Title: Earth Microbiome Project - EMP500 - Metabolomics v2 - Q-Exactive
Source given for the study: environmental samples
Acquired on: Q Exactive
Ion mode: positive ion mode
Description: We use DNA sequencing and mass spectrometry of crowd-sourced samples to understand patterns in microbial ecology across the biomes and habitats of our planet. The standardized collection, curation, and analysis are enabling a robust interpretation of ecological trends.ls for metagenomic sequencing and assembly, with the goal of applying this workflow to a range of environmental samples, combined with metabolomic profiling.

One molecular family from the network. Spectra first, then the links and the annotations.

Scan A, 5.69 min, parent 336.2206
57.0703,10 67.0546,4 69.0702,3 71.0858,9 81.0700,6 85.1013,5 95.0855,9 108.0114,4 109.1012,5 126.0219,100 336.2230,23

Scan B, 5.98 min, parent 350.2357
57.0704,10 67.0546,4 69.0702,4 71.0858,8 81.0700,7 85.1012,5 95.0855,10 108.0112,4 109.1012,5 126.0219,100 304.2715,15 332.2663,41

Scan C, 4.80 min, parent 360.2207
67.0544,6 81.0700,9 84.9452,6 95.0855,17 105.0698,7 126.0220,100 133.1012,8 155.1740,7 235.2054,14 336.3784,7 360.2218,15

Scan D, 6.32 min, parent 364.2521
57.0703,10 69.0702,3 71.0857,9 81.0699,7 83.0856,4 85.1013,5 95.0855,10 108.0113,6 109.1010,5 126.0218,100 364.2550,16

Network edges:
A to D: +28.0315, +C2H4
B to D: +14.0164, +CH2
C to D: +4.0314, +H4

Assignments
D: Putatively Tau-C16:0 (C18H37NO4S, [M+H]+): CCCCCCCCCCCCCCCC(=O)NCCS(=O)(=O)O Chain isomers are possible. Compound class: Lipids and lipid-like molecules > Fatty Acyls.
A: Main product ions: 126.0219 C2H8NO3S+, 57.0703 C4H9+. Ion C16H34NO4S+, likely [M+H]+ of C16H33NO4S; structure open.
B: Fragment formulas: 126.0219 C2H8NO3S+, 95.0855 C7H11+, 57.0704 C4H9+. Ion C17H36NO4S+, likely [M+H]+ of C17H35NO4S; structure open. Class: Fatty Acyls.
C: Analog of FA 17:1 amide of taurine; mass difference -16.0313, -CH4. So [M+H]+ of C18H33NO4S. The link is tentative.
